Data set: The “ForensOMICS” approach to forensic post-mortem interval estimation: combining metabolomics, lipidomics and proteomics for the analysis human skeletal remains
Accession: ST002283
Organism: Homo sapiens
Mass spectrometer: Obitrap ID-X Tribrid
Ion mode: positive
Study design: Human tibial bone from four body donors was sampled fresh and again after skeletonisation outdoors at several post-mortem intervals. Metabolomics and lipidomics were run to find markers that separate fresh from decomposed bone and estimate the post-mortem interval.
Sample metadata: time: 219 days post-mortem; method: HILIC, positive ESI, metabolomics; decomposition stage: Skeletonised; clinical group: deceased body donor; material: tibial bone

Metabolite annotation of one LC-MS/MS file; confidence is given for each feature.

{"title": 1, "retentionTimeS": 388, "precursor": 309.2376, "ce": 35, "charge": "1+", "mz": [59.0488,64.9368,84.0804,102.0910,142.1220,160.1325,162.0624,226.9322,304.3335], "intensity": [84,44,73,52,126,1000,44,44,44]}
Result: Ion C14H33N2O5+, likely [M+H]+ of C14H32N2O5; structure open. Class: Organonitrogen compounds. Estimated probability 0.96.
Candidates for C14H32N2O5 [M+H]+, with the chance of each: CC(O)CN(CC[N+]([O-])(CC(C)O)CC(C)O)CC(C)O (in silico), p=0.12; CC(O)CN(CCN(CC(C)O)CC(O)CO)CC(C)O (in silico), p=0.06; none of these, p=0.82
Peak formulas, by exact mass: 59.0488: C3H7O+; 84.0804: C5H10N+; 102.0910: C5H12NO+; 142.1220: C8H16NO+ loss of C6H17NO4; 160.1325: C8H18NO2+ loss of C6H15NO3

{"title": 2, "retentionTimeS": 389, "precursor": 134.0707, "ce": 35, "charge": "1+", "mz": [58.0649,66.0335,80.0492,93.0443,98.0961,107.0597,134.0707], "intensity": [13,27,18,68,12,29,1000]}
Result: Ion formula C7H8N3+; adduct and structure open. Estimated probability 1.00.
Peak formulas, by exact mass: 66.0335: C4H4N+ loss of C3H4N2; 80.0492: C5H6N+ loss of C2H2N2; 93.0443: C5H5N2+ loss of C2H3N; 107.0597: C6H7N2+ loss of HCN; 134.0707: C7H8N3+ (precursor)

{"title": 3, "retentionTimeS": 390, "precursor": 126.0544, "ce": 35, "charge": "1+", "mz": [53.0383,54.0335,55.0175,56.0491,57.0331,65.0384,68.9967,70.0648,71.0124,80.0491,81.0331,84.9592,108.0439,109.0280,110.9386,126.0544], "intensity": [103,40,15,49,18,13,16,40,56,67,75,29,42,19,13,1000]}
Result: Ion C6H8NO2+, likely [M+H]+ of C6H7NO2; structure open. Estimated probability 0.98.
Candidates for C6H7NO2 [M+H]+, with the chance of each: 2-methyl-4H-1,4-oxazepin-5-one, CC1=CNC(=O)C=CO1, p=0.06; Cc1occc(=O)c1N (in silico), p=0.04; Cc1c(N)occc1=O (in silico), p=0.03; none of these, p=0.87
Peak formulas, by exact mass: 53.0383: C4H5+ loss of C2H3NO2; 54.0335: C3H4N+ loss of C3H4O2; 55.0175: C3H3O+ loss of C3H5NO; 56.0491: C3H6N+ loss of C3H2O2; 57.0331: C3H5O+ loss of C3H3NO; 65.0384: C5H5+ loss of CH3NO2; 68.9967: C3HO2+ loss of C3H7N; 70.0648: C4H8N+ loss of C2O2; 71.0124: C3H3O2+ loss of C3H5N; 80.0491: C5H6N+ loss of CH2O2; 81.0331: C5H5O+ loss of CH3NO; 108.0439: C6H6NO+ loss of H2O; 109.0280: C6H5O2+ loss of NH3; 126.0544: C6H8NO2+ (precursor)

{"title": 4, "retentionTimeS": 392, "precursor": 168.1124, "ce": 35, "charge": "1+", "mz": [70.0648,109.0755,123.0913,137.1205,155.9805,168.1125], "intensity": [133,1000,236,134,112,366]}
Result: Ion C8H14N3O+, likely [M+H]+ of C8H13N3O; structure open. Estimated probability 0.91.
Peak formulas, by exact mass: 70.0648: C4H8N+ loss of C4H6N2O; 109.0755: C6H9N2+ loss of C2H5NO; 123.0913: C7H11N2+ loss of CH3NO; 168.1125: C8H14N3O+ (precursor)

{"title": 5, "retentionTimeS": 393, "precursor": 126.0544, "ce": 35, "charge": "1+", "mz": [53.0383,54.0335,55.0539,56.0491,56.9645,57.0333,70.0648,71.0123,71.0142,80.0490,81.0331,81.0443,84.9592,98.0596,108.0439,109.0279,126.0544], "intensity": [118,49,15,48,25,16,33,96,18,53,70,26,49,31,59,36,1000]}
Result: Ion C6H8NO2+, likely [M+H]+ of C6H7NO2; structure open. Estimated probability 0.77.
Candidates for C6H7NO2 [M+H]+, with the chance of each: 7-methyl-4H-1,4-oxazepin-5-one, CC1=CC(=O)NC=CO1, p=0.09; 2-methyl-4H-1,4-oxazepin-5-one, CC1=CNC(=O)C=CO1, p=0.06; Cc1occc(=O)c1N (in silico), p=0.04; 2-methyl-1,4-oxazepin-6-ol, CC1=CN=CC(O)=CO1, p=0.03; Cc1c(N)occc1=O (in silico), p=0.03; none of these, p=0.75
Peak formulas, by exact mass: 53.0383: C4H5+ loss of C2H3NO2; 54.0335: C3H4N+ loss of C3H4O2; 55.0539: C4H7+ loss of C2HNO2; 56.0491: C3H6N+ loss of C3H2O2; 57.0333: C3H5O+ loss of C3H3NO; 70.0648: C4H8N+ loss of C2O2; 71.0123: C3H3O2+ loss of C3H5N; 80.0490: C5H6N+ loss of CH2O2; 81.0331: C5H5O+ loss of CH3NO; 98.0596: C5H8NO+ loss of CO; 108.0439: C6H6NO+ loss of H2O; 109.0279: C6H5O2+ loss of NH3; 126.0544: C6H8NO2+ (precursor)

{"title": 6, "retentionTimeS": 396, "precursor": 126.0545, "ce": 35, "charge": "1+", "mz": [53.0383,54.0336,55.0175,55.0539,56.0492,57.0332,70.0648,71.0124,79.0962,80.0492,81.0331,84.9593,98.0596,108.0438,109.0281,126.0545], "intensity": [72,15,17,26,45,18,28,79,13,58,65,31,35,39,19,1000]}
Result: Ion C6H8NO2+, likely [M+H]+ of C6H7NO2; structure open. Estimated probability 0.99.
Candidates for C6H7NO2 [M+H]+, with the chance of each: 2-methyl-4H-1,4-oxazepin-5-one, CC1=CNC(=O)C=CO1, p=0.06; Cc1occc(=O)c1N (in silico), p=0.04; Cc1c(N)occc1=O (in silico), p=0.03; none of these, p=0.87
Peak formulas, by exact mass: 53.0383: C4H5+ loss of C2H3NO2; 54.0336: C3H4N+ loss of C3H4O2; 55.0175: C3H3O+ loss of C3H5NO; 55.0539: C4H7+ loss of C2HNO2; 56.0492: C3H6N+ loss of C3H2O2; 57.0332: C3H5O+ loss of C3H3NO; 70.0648: C4H8N+ loss of C2O2; 71.0124: C3H3O2+ loss of C3H5N; 80.0492: C5H6N+ loss of CH2O2; 81.0331: C5H5O+ loss of CH3NO; 98.0596: C5H8NO+ loss of CO; 108.0438: C6H6NO+ loss of H2O; 109.0281: C6H5O2+ loss of NH3; 126.0545: C6H8NO2+ (precursor)

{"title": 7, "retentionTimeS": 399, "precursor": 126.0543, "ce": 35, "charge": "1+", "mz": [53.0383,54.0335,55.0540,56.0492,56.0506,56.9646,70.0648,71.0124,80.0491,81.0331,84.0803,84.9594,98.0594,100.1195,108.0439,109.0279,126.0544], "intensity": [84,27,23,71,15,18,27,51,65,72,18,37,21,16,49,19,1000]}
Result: Ion C6H8NO2+, likely [M+H]+ of C6H7NO2; structure open. Estimated probability 0.96.
Candidates for C6H7NO2 [M+H]+, with the chance of each: 2-methyl-4H-1,4-oxazepin-5-one, CC1=CNC(=O)C=CO1, p=0.06; Cc1occc(=O)c1N (in silico), p=0.04; Cc1c(N)occc1=O (in silico), p=0.03; none of these, p=0.87
Peak formulas, by exact mass: 53.0383: C4H5+ loss of C2H3NO2; 54.0335: C3H4N+ loss of C3H4O2; 55.0540: C4H7+ loss of C2HNO2; 56.0492: C3H6N+ loss of C3H2O2; 70.0648: C4H8N+ loss of C2O2; 71.0124: C3H3O2+ loss of C3H5N; 80.0491: C5H6N+ loss of CH2O2; 81.0331: C5H5O+ loss of CH3NO; 98.0594: C5H8NO+ loss of CO; 108.0439: C6H6NO+ loss of H2O; 109.0279: C6H5O2+ loss of NH3; 126.0544: C6H8NO2+ (precursor)

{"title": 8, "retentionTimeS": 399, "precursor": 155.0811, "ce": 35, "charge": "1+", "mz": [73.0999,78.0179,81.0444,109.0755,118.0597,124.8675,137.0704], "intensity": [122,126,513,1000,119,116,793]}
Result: Ion C7H11N2O2+, likely [M+H]+ of C7H10N2O2; structure open. Estimated probability 0.94.
Peak formulas, by exact mass: 81.0444: C4H5N2+ loss of C3H6O2; 109.0755: C6H9N2+ loss of CH2O2; 137.0704: C7H9N2O+ loss of H2O

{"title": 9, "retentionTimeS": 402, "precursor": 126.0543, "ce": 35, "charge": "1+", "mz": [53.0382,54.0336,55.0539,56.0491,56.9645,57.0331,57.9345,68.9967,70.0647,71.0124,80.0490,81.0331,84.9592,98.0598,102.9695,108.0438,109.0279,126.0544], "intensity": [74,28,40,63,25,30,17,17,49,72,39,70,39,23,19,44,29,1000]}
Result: Ion C6H8NO2+, likely [M+H]+ of C6H7NO2; structure open. Estimated probability 0.97.
Candidates for C6H7NO2 [M+H]+, with the chance of each: 2-methyl-4H-1,4-oxazepin-5-one, CC1=CNC(=O)C=CO1, p=0.06; Cc1occc(=O)c1N (in silico), p=0.04; Cc1c(N)occc1=O (in silico), p=0.03; none of these, p=0.87
Peak formulas, by exact mass: 53.0382: C4H5+ loss of C2H3NO2; 54.0336: C3H4N+ loss of C3H4O2; 55.0539: C4H7+ loss of C2HNO2; 56.0491: C3H6N+ loss of C3H2O2; 57.0331: C3H5O+ loss of C3H3NO; 68.9967: C3HO2+ loss of C3H7N; 70.0647: C4H8N+ loss of C2O2; 71.0124: C3H3O2+ loss of C3H5N; 80.0490: C5H6N+ loss of CH2O2; 81.0331: C5H5O+ loss of CH3NO; 98.0598: C5H8NO+ loss of CO; 108.0438: C6H6NO+ loss of H2O; 109.0279: C6H5O2+ loss of NH3; 126.0544: C6H8NO2+ (precursor)

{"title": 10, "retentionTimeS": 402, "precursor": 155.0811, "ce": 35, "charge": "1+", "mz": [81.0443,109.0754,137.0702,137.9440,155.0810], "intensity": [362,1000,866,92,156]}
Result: Ion C7H11N2O2+, likely [M+H]+ of C7H10N2O2; structure open. Estimated probability 0.95.
Peak formulas, by exact mass: 81.0443: C4H5N2+ loss of C3H6O2; 109.0754: C6H9N2+ loss of CH2O2; 137.0702: C7H9N2O+ loss of H2O; 155.0810: C7H11N2O2+ (precursor)

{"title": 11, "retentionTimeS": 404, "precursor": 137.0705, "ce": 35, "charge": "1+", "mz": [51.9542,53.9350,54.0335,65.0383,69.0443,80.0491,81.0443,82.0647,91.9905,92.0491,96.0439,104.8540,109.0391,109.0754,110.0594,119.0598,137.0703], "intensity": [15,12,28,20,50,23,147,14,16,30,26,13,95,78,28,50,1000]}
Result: Ion formula C7H9N2O+; adduct and structure open. Estimated probability 1.00.
Peak formulas, by exact mass: 54.0335: C3H4N+ loss of C4H5NO; 65.0383: C5H5+ loss of C2H4N2O; 69.0443: C3H5N2+ loss of C4H4O; 80.0491: C5H6N+ loss of C2H3NO; 81.0443: C4H5N2+ loss of C3H4O; 82.0647: C5H8N+ loss of C2HNO; 92.0491: C6H6N+ loss of CH3NO; 96.0439: C5H6NO+ loss of C2H3N; 109.0391: C5H5N2O+ loss of C2H4; 109.0754: C6H9N2+ loss of CO; 110.0594: C6H8NO+ loss of HCN; 119.0598: C7H7N2+ loss of H2O; 137.0703: C7H9N2O+ (precursor)

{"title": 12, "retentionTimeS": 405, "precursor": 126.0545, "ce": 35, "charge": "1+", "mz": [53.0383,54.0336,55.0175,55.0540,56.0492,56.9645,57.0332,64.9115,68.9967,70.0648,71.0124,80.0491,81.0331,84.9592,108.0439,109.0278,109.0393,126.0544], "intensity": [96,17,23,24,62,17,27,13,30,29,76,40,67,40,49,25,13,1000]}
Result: Ion C6H8NO2+, likely [M+H]+ of C6H7NO2; structure open. Estimated probability 0.98.
Candidates for C6H7NO2 [M+H]+, with the chance of each: 2-methyl-4H-1,4-oxazepin-5-one, CC1=CNC(=O)C=CO1, p=0.06; Cc1occc(=O)c1N (in silico), p=0.04; Cc1c(N)occc1=O (in silico), p=0.03; none of these, p=0.87
Peak formulas, by exact mass: 53.0383: C4H5+ loss of C2H3NO2; 54.0336: C3H4N+ loss of C3H4O2; 55.0175: C3H3O+ loss of C3H5NO; 55.0540: C4H7+ loss of C2HNO2; 56.0492: C3H6N+ loss of C3H2O2; 57.0332: C3H5O+ loss of C3H3NO; 68.9967: C3HO2+ loss of C3H7N; 70.0648: C4H8N+ loss of C2O2; 71.0124: C3H3O2+ loss of C3H5N; 80.0491: C5H6N+ loss of CH2O2; 81.0331: C5H5O+ loss of CH3NO; 108.0439: C6H6NO+ loss of H2O; 109.0278: C6H5O2+ loss of NH3; 126.0544: C6H8NO2+ (precursor)

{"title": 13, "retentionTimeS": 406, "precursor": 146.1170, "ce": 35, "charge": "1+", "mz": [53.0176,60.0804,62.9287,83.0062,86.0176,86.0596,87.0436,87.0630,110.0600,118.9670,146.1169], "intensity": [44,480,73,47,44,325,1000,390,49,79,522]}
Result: Ion formula C7H16NO2+; adduct and structure open. Estimated probability 1.00.
Peak formulas, by exact mass: 60.0804: C3H10N+ loss of C4H6O2; 86.0596: C4H8NO+ loss of C3H8O; 87.0436: C4H7O2+ loss of C3H9N; 146.1169: C7H16NO2+ (precursor)

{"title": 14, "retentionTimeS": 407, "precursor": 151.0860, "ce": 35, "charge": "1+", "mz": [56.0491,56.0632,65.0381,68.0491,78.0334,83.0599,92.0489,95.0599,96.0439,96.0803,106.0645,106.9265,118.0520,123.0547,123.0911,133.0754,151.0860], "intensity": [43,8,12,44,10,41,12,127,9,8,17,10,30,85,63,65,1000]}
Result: Ion C8H11N2O+, likely [M+H]+ of C8H10N2O; structure open. Estimated probability 0.84.
Candidates for C8H10N2O [M+H]+, with the chance of each: 7,8-Dihydro-3-methylpyrrolo[1,2-a]pyrimidin-2(6H)-one, Cc1cn2c(nc1=O)CCC2, p=0.13; none of these, p=0.87
Peak formulas, by exact mass: 56.0491: C3H6N+ loss of C5H5NO; 65.0381: C5H5+ loss of C3H6N2O; 68.0491: C4H6N+ loss of C4H5NO; 78.0334: C5H4N+ loss of C3H7NO; 83.0599: C4H7N2+ loss of C4H4O; 92.0489: C6H6N+ loss of C2H5NO; 95.0599: C5H7N2+ loss of C3H4O; 96.0439: C5H6NO+ loss of C3H5N; 96.0803: C6H10N+ loss of C2HNO; 106.0645: C7H8N+ loss of CH3NO; 118.0520: C7H6N2+•; 123.0547: C6H7N2O+ loss of C2H4; 123.0911: C7H11N2+ loss of CO; 133.0754: C8H9N2+ loss of H2O; 151.0860: C8H11N2O+ (precursor)

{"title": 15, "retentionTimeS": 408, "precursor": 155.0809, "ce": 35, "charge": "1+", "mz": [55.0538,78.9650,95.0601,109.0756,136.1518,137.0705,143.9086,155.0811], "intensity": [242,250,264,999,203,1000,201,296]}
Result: Ion C7H11N2O2+, likely [M+H]+ of C7H10N2O2; structure open. Estimated probability 0.90.
Peak formulas, by exact mass: 55.0538: C4H7+ loss of C3H4N2O2; 95.0601: C5H7N2+ loss of C2H4O2; 109.0756: C6H9N2+ loss of CH2O2; 137.0705: C7H9N2O+ loss of H2O; 155.0811: C7H11N2O2+ (precursor)

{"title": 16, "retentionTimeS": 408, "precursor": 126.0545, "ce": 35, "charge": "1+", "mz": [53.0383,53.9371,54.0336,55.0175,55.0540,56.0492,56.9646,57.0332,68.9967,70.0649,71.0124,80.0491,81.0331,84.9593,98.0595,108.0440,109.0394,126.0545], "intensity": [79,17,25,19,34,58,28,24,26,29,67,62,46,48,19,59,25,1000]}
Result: Ion C6H8NO2+, likely [M+H]+ of C6H7NO2; structure open. Estimated probability 0.95.
Candidates for C6H7NO2 [M+H]+, with the chance of each: 2-methyl-4H-1,4-oxazepin-5-one, CC1=CNC(=O)C=CO1, p=0.06; Cc1occc(=O)c1N (in silico), p=0.04; Cc1c(N)occc1=O (in silico), p=0.03; none of these, p=0.87
Peak formulas, by exact mass: 53.0383: C4H5+ loss of C2H3NO2; 54.0336: C3H4N+ loss of C3H4O2; 55.0175: C3H3O+ loss of C3H5NO; 55.0540: C4H7+ loss of C2HNO2; 56.0492: C3H6N+ loss of C3H2O2; 57.0332: C3H5O+ loss of C3H3NO; 68.9967: C3HO2+ loss of C3H7N; 70.0649: C4H8N+ loss of C2O2; 71.0124: C3H3O2+ loss of C3H5N; 80.0491: C5H6N+ loss of CH2O2; 81.0331: C5H5O+ loss of CH3NO; 98.0595: C5H8NO+ loss of CO; 108.0440: C6H6NO+ loss of H2O; 126.0545: C6H8NO2+ (precursor)

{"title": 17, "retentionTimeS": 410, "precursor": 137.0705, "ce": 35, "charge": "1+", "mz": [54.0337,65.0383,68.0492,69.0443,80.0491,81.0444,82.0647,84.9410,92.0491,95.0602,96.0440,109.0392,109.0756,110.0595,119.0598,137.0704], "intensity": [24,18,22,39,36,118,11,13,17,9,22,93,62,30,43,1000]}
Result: Ion formula C7H9N2O+; adduct and structure open. Estimated probability 1.00.
Peak formulas, by exact mass: 54.0337: C3H4N+ loss of C4H5NO; 65.0383: C5H5+ loss of C2H4N2O; 68.0492: C4H6N+ loss of C3H3NO; 69.0443: C3H5N2+ loss of C4H4O; 80.0491: C5H6N+ loss of C2H3NO; 81.0444: C4H5N2+ loss of C3H4O; 82.0647: C5H8N+ loss of C2HNO; 92.0491: C6H6N+ loss of CH3NO; 95.0602: C5H7N2+ loss of C2H2O; 96.0440: C5H6NO+ loss of C2H3N; 109.0392: C5H5N2O+ loss of C2H4; 109.0756: C6H9N2+ loss of CO; 110.0595: C6H8NO+ loss of HCN; 119.0598: C7H7N2+ loss of H2O; 137.0704: C7H9N2O+ (precursor)

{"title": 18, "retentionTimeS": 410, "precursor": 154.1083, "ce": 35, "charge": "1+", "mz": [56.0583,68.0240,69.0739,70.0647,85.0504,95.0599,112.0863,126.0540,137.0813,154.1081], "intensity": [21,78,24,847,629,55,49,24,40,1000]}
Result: Ion C6H12N5+, likely [M+H]+ of C6H11N5; structure open. Estimated probability 0.99.
Candidates for C6H11N5 [M+H]+, with the chance of each: 6-propyl-1,3,5-triazine-2,4-diamine, CCCc1nc(N)nc(N)n1, p=0.06; 6-propan-2-yl-1,3,5-triazine-2,4-diamine, CC(C)c1nc(N)nc(N)n1, p=0.05; none of these, p=0.89
Peak formulas, by exact mass: 70.0647: C4H8N+ loss of C2H4N4; 95.0599: C5H7N2+ loss of CH5N3; 112.0863: C5H10N3+ loss of CH2N2; 137.0813: C6H9N4+ loss of NH3; 154.1081: C6H12N5+ (precursor)

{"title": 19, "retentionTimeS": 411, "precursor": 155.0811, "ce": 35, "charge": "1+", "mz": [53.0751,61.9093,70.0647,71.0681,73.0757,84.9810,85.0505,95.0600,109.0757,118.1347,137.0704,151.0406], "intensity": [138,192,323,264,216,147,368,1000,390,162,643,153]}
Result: Ion C7H11N2O2+, likely [M+H]+ of C7H10N2O2; structure open. Estimated probability 0.93.
Peak formulas, by exact mass: 70.0647: C4H8N+ loss of C3H3NO2; 73.0757: C3H9N2+ loss of C4H2O2; 95.0600: C5H7N2+ loss of C2H4O2; 109.0757: C6H9N2+ loss of CH2O2; 137.0704: C7H9N2O+ loss of H2O

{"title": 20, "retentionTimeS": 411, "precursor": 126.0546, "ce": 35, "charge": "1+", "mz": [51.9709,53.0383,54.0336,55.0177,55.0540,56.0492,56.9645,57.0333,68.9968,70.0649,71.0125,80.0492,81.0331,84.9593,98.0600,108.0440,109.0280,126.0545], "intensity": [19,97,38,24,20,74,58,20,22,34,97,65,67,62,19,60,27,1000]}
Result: Ion C6H8NO2+, likely [M+H]+ of C6H7NO2; structure open. Estimated probability 0.97.
Candidates for C6H7NO2 [M+H]+, with the chance of each: 2-methyl-4H-1,4-oxazepin-5-one, CC1=CNC(=O)C=CO1, p=0.06; Cc1occc(=O)c1N (in silico), p=0.04; Cc1c(N)occc1=O (in silico), p=0.03; none of these, p=0.87
Peak formulas, by exact mass: 53.0383: C4H5+ loss of C2H3NO2; 54.0336: C3H4N+ loss of C3H4O2; 55.0177: C3H3O+ loss of C3H5NO; 55.0540: C4H7+ loss of C2HNO2; 56.0492: C3H6N+ loss of C3H2O2; 57.0333: C3H5O+ loss of C3H3NO; 68.9968: C3HO2+ loss of C3H7N; 70.0649: C4H8N+ loss of C2O2; 71.0125: C3H3O2+ loss of C3H5N; 80.0492: C5H6N+ loss of CH2O2; 81.0331: C5H5O+ loss of CH3NO; 98.0600: C5H8NO+ loss of CO; 108.0440: C6H6NO+ loss of H2O; 109.0280: C6H5O2+ loss of NH3; 126.0545: C6H8NO2+ (precursor)

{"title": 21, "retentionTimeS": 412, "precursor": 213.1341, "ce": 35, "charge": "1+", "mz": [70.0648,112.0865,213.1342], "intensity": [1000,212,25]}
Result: Ion formula C9H17N4O2+; adduct and structure open. Estimated probability 0.98.
Peak formulas, by exact mass: 70.0648: C4H8N+ loss of C5H9N3O2; 112.0865: C5H10N3+ loss of C4H7NO2; 213.1342: C9H17N4O2+ (precursor)

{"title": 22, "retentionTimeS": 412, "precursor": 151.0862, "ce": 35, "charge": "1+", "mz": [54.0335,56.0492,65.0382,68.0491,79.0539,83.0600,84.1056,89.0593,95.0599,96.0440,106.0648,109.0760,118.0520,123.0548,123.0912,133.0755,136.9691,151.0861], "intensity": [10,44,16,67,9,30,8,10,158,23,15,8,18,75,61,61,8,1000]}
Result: Ion C8H11N2O+, likely [M+H]+ of C8H10N2O; structure open. Estimated probability 0.84.
Candidates for C8H10N2O [M+H]+, with the chance of each: 7,8-Dihydro-3-methylpyrrolo[1,2-a]pyrimidin-2(6H)-one, Cc1cn2c(nc1=O)CCC2, p=0.13; none of these, p=0.87
Peak formulas, by exact mass: 54.0335: C3H4N+ loss of C5H7NO; 56.0492: C3H6N+ loss of C5H5NO; 65.0382: C5H5+ loss of C3H6N2O; 68.0491: C4H6N+ loss of C4H5NO; 79.0539: C6H7+ loss of C2H4N2O; 83.0600: C4H7N2+ loss of C4H4O; 95.0599: C5H7N2+ loss of C3H4O; 96.0440: C5H6NO+ loss of C3H5N; 106.0648: C7H8N+ loss of CH3NO; 109.0760: C6H9N2+ loss of C2H2O; 118.0520: C7H6N2+•; 123.0548: C6H7N2O+ loss of C2H4; 123.0912: C7H11N2+ loss of CO; 133.0755: C8H9N2+ loss of H2O; 151.0861: C8H11N2O+ (precursor)

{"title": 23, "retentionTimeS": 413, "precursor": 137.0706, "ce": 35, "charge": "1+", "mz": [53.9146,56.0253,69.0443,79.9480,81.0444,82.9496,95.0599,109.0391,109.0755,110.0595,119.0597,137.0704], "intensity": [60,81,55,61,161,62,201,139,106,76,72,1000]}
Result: Ion formula C7H9N2O+; adduct and structure open. Estimated probability 1.00.
Peak formulas, by exact mass: 69.0443: C3H5N2+ loss of C4H4O; 81.0444: C4H5N2+ loss of C3H4O; 95.0599: C5H7N2+ loss of C2H2O; 109.0391: C5H5N2O+ loss of C2H4; 109.0755: C6H9N2+ loss of CO; 110.0595: C6H8NO+ loss of HCN; 119.0597: C7H7N2+ loss of H2O; 137.0704: C7H9N2O+ (precursor)

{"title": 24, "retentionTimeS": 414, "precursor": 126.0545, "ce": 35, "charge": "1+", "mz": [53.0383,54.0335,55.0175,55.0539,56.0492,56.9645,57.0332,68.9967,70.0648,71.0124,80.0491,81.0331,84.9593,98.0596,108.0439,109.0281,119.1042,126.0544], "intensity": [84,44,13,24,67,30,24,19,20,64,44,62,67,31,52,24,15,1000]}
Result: Ion C6H8NO2+, likely [M+H]+ of C6H7NO2; structure open. Estimated probability 0.97.
Candidates for C6H7NO2 [M+H]+, with the chance of each: 2-methyl-4H-1,4-oxazepin-5-one, CC1=CNC(=O)C=CO1, p=0.06; Cc1occc(=O)c1N (in silico), p=0.04; Cc1c(N)occc1=O (in silico), p=0.03; none of these, p=0.87
Peak formulas, by exact mass: 53.0383: C4H5+ loss of C2H3NO2; 54.0335: C3H4N+ loss of C3H4O2; 55.0175: C3H3O+ loss of C3H5NO; 55.0539: C4H7+ loss of C2HNO2; 56.0492: C3H6N+ loss of C3H2O2; 57.0332: C3H5O+ loss of C3H3NO; 68.9967: C3HO2+ loss of C3H7N; 70.0648: C4H8N+ loss of C2O2; 71.0124: C3H3O2+ loss of C3H5N; 80.0491: C5H6N+ loss of CH2O2; 81.0331: C5H5O+ loss of CH3NO; 98.0596: C5H8NO+ loss of CO; 108.0439: C6H6NO+ loss of H2O; 109.0281: C6H5O2+ loss of NH3; 126.0544: C6H8NO2+ (precursor)

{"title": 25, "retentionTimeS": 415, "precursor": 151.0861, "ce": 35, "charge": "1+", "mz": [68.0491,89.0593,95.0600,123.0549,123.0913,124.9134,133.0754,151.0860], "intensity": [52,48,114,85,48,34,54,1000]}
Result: Ion C8H11N2O+, likely [M+H]+ of C8H10N2O; structure open. Estimated probability 0.76.
Candidates for C8H10N2O [M+H]+, with the chance of each: 7,8-Dihydro-3-methylpyrrolo[1,2-a]pyrimidin-2(6H)-one, Cc1cn2c(nc1=O)CCC2, p=0.36; 2-methyl-6,7-dihydro-5H-indazol-4-one, Cn1cc2c(n1)CCCC2=O, p=0.08; none of these, p=0.56
Peak formulas, by exact mass: 68.0491: C4H6N+ loss of C4H5NO; 95.0600: C5H7N2+ loss of C3H4O; 123.0549: C6H7N2O+ loss of C2H4; 123.0913: C7H11N2+ loss of CO; 133.0754: C8H9N2+ loss of H2O; 151.0860: C8H11N2O+ (precursor)

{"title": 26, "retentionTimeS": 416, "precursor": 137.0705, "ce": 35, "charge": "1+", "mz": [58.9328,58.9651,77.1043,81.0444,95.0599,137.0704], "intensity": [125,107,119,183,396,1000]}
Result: Ion formula C7H9N2O+; adduct and structure open. Estimated probability 1.00.
Peak formulas, by exact mass: 81.0444: C4H5N2+ loss of C3H4O; 95.0599: C5H7N2+ loss of C2H2O; 137.0704: C7H9N2O+ (precursor)

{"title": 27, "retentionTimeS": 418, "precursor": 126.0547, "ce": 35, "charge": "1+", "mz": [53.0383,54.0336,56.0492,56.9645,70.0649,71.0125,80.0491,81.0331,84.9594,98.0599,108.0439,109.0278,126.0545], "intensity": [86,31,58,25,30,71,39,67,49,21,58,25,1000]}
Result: Ion C6H8NO2+, likely [M+H]+ of C6H7NO2; structure open. Estimated probability 0.96.
Candidates for C6H7NO2 [M+H]+, with the chance of each: 2-methyl-4H-1,4-oxazepin-5-one, CC1=CNC(=O)C=CO1, p=0.06; Cc1occc(=O)c1N (in silico), p=0.04; Cc1c(N)occc1=O (in silico), p=0.03; none of these, p=0.87
Peak formulas, by exact mass: 53.0383: C4H5+ loss of C2H3NO2; 54.0336: C3H4N+ loss of C3H4O2; 56.0492: C3H6N+ loss of C3H2O2; 70.0649: C4H8N+ loss of C2O2; 71.0125: C3H3O2+ loss of C3H5N; 80.0491: C5H6N+ loss of CH2O2; 81.0331: C5H5O+ loss of CH3NO; 98.0599: C5H8NO+ loss of CO; 108.0439: C6H6NO+ loss of H2O; 109.0278: C6H5O2+ loss of NH3; 126.0545: C6H8NO2+ (precursor)

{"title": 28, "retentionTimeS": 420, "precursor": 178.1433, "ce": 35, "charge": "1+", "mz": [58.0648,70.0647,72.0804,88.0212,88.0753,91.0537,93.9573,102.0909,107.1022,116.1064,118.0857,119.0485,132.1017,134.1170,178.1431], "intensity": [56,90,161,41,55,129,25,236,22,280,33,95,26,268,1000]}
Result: Ion formula C8H20NO3+; adduct and structure open. Class: Organonitrogen compounds. Estimated probability 1.00.
Peak formulas, by exact mass: 58.0648: C3H8N+ loss of C5H12O3; 70.0647: C4H8N+ loss of C4H12O3; 72.0804: C4H10N+ loss of C4H10O3; 88.0753: C4H10NO+ loss of C4H10O2; 91.0537: C7H7+ loss of CH13NO3; 102.0909: C5H12NO+ loss of C3H8O2; 116.1064: C6H14NO+ loss of C2H6O2; 118.0857: C5H12NO2+ loss of C3H8O; 132.1017: C6H14NO2+ loss of C2H6O; 134.1170: C6H16NO2+ loss of C2H4O; 178.1431: C8H20NO3+ (precursor)

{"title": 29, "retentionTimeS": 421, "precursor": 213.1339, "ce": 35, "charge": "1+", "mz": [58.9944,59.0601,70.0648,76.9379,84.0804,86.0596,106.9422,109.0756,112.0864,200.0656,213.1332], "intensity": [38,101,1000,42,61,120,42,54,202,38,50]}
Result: Ion formula C9H17N4O2+; adduct and structure open. Estimated probability 0.98.
Peak formulas, by exact mass: 59.0601: C2H7N2+ loss of C7H10N2O2; 70.0648: C4H8N+ loss of C5H9N3O2; 84.0804: C5H10N+ loss of C4H7N3O2; 86.0596: C4H8NO+ loss of C5H9N3O; 109.0756: C6H9N2+ loss of C3H8N2O2; 112.0864: C5H10N3+ loss of C4H7NO2; 213.1332: C9H17N4O2+ (precursor)
